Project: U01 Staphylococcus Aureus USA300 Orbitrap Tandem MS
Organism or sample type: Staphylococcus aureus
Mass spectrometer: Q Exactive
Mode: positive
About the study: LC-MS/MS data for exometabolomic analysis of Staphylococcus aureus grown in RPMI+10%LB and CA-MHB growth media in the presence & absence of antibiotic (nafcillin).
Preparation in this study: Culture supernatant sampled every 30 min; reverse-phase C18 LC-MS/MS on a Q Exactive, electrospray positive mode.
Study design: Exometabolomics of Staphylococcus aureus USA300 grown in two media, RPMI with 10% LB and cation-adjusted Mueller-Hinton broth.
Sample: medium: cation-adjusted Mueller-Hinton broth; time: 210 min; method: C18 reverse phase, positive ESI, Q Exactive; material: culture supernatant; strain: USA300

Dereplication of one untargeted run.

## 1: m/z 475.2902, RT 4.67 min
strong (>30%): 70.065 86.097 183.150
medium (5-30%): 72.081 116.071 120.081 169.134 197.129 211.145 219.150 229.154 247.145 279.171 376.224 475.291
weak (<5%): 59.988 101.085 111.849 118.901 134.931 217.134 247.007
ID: C25H39N4O5+; most likely C25H38N4O5 as [M+H]+. No structure assigned.
Peak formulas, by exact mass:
  70.065 C4H8N+
  72.081 C4H10N+
  86.097 C5H12N+
  116.071 C5H10NO2+
  120.081 C8H10N+
  169.134 C9H17N2O+
  183.150 C10H19N2O+
  197.129 C10H17N2O2+
  211.145 C11H19N2O2+
  217.134 C13H17N2O+
  219.150 C13H19N2O+
  229.154 C11H21N2O3+
  247.145 C14H19N2O2+
  279.171 C15H23N2O3+
  376.224 C20H30N3O4+ (loss of C5H9NO)
  475.291 C25H39N4O5+ (precursor)
Possible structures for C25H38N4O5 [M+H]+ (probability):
  CC(C)CC(NC(=O)C1CCCN1C(=O)C(N)C(C)C)C(=O)NC(Cc1ccccc1)C(=O)O (in silico) (0.09)
  CCC(C)C(NC(=O)C1CCCN1C(=O)C(N)C(C)C)C(=O)NC(Cc1ccccc1)C(=O)O (in silico) (0.04)
  other (0.87)

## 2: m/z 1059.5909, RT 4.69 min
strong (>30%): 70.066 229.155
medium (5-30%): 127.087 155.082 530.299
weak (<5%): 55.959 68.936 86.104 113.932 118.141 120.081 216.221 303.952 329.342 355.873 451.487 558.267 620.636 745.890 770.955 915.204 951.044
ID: Ion formula C54H79N10O12+; adduct and structure open. Likely class: Polypeptides.
Peak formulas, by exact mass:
  70.066 C4H8N+
  127.087 C6H11N2O+
  155.082 C7H11N2O2+
  229.155 C11H21N2O3+
Possible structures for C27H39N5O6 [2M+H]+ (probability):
  CCC(C)C(NC(=O)C1CCCN1C(=O)C(Cc1ccccc1)NC(=O)C1CCCN1C(=O)CN)C(=O)O (0.30)
  CC(C)CC(NC(=O)C1CCCN1C(=O)C(Cc1ccccc1)NC(=O)C1CCCN1C(=O)CN)C(=O)O (0.19)
  other (0.51)

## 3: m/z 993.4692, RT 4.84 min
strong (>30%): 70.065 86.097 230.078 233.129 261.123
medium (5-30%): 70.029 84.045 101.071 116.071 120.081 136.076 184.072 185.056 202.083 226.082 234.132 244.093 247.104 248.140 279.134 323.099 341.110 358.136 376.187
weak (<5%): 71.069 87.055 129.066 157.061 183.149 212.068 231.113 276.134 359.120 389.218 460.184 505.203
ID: C47H65N10O14+; most likely C47H64N10O14 as [M+H]+. No structure assigned. Likely class: Polypeptides.
Peak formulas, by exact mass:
  70.029 C3H4NO+
  70.065 C4H8N+
  84.045 C4H6NO+
  86.097 C5H12N+
  87.055 C3H7N2O+
  101.071 C4H9N2O+
  116.071 C5H10NO2+
  120.081 C8H10N+
  129.066 C5H9N2O2+
  136.076 C8H10NO+
  157.061 C6H9N2O3+
  184.072 C7H10N3O3+
  185.056 C7H9N2O4+
  202.083 C7H12N3O4+
  226.082 C9H12N3O4+
  230.078 C8H12N3O5+
  231.113 C13H15N2O2+
  233.129 C13H17N2O2+
  244.093 C9H14N3O5+
  247.104 C8H15N4O5+
  248.140 C13H18N3O2+
  261.123 C14H17N2O3+
  279.134 C14H19N2O4+

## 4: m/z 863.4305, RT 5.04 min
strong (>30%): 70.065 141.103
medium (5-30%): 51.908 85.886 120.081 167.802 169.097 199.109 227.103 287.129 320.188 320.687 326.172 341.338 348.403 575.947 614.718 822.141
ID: C43H59N8O11+; most likely C43H58N8O11 as [M+H]+. No structure assigned.
Peak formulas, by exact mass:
  70.065 C4H8N+
  120.081 C8H10N+
  141.103 C7H13N2O+
  169.097 C8H13N2O2+
  199.109 C9H15N2O3+
  227.103 C10H15N2O4+
  320.188 C19H22N5+
  341.338 C18H41N6+

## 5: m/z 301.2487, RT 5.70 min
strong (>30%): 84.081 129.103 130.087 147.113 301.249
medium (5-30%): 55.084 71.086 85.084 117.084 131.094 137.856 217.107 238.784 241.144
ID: [M+H]+, C16H32N2O3, CCCCCCCCCC(=O)NC(CCCCN)C(=O)O, Lys-C10:0 [level 2] Alternative with the same formula: C10:0 N-Acyl Lysine (CCCCCCCCCC(=O)NCCCCC(N)C(=O)O).
Peak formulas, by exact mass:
  71.086 C5H11+
  84.081 C5H10N+
  129.103 C6H13N2O+
  130.087 C6H12NO2+
  147.113 C6H15N2O2+
  301.249 C16H33N2O3+ (precursor)

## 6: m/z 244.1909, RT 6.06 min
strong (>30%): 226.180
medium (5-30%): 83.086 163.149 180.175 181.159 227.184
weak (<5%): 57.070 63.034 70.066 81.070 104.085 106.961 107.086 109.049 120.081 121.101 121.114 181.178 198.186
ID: C13H26NO3+; most likely C13H25NO3 as [M+H]+. No structure assigned.
Peak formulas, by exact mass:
  81.070 C6H9+
  83.086 C6H11+
  163.149 C12H19+ (loss of CH7NO3)
  180.175 C12H22N+ (loss of CH2O2 + H2O)
  181.159 C12H21O+ (loss of CH5NO2)
  198.186 C12H24NO+ (loss of CH2O2)
  226.180 C13H24NO2+ (loss of H2O)

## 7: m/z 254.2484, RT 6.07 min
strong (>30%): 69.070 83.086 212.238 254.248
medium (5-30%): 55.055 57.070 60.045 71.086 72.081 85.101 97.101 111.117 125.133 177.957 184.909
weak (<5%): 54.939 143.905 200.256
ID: Ion formula C16H32NO+; adduct and structure open.
Peak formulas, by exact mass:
  55.055 C4H7+
  57.070 C4H9+
  60.045 C2H6NO+
  69.070 C5H9+
  71.086 C5H11+
  72.081 C4H10N+
  83.086 C6H11+
  85.101 C6H13+
  97.101 C7H13+
  111.117 C8H15+
  125.133 C9H17+
  212.238 C14H30N+ (loss of C2H2O)
  254.248 C16H32NO+ (precursor)

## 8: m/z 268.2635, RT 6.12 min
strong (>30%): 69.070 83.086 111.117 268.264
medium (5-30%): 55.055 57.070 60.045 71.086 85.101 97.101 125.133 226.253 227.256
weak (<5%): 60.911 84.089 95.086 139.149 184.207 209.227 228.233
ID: Ion formula C17H34NO+; adduct and structure open.
Peak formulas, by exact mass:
  55.055 C4H7+
  57.070 C4H9+
  60.045 C2H6NO+
  69.070 C5H9+
  71.086 C5H11+
  83.086 C6H11+
  85.101 C6H13+
  95.086 C7H11+
  97.101 C7H13+
  111.117 C8H15+
  125.133 C9H17+
  139.149 C10H19+
  184.207 C12H26N+ (loss of C5H8O)
  226.253 C15H32N+ (loss of C2H2O)
  228.233 C14H30NO+ (loss of C3H4)
  268.264 C17H34NO+ (precursor)

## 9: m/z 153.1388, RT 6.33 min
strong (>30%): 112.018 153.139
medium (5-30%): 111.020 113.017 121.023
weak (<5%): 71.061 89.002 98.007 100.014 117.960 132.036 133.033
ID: Unknown.

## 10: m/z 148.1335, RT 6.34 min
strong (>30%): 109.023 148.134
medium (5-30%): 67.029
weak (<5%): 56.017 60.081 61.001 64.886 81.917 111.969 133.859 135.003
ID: No annotation.

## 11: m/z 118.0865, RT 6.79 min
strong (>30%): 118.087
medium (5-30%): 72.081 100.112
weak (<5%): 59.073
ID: Ion formula C5H12NO2+; adduct and structure open.
Peak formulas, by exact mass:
  72.081 C4H10N+ (loss of CH2O2)
  118.087 C5H12NO2+ (precursor)

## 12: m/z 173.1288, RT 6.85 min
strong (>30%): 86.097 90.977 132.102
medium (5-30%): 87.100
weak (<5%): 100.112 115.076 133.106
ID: Ion formula C8H17N2O2+; adduct and structure open.
Peak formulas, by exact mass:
  86.097 C5H12N+ (loss of C3H5NO2)
  132.102 C6H14NO2+ (loss of C2H3N)

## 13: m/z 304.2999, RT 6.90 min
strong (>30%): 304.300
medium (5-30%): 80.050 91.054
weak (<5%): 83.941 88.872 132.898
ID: Ion formula C21H38N+; adduct and structure open.
Peak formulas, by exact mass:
  80.050 C5H6N+
  91.054 C7H7+
  304.300 C21H38N+ (precursor)

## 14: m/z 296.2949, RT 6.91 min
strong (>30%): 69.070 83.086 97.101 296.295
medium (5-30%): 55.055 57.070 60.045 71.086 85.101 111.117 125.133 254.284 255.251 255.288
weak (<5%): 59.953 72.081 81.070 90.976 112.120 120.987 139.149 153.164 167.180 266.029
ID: Ion formula C19H38NO+; adduct and structure open.
Peak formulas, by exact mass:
  55.055 C4H7+
  57.070 C4H9+
  60.045 C2H6NO+
  69.070 C5H9+
  71.086 C5H11+
  72.081 C4H10N+
  83.086 C6H11+
  85.101 C6H13+
  97.101 C7H13+
  111.117 C8H15+
  125.133 C9H17+
  139.149 C10H19+
  153.164 C11H21+
  167.180 C12H23+
  254.284 C17H36N+ (loss of C2H2O)
  296.295 C19H38NO+ (precursor)
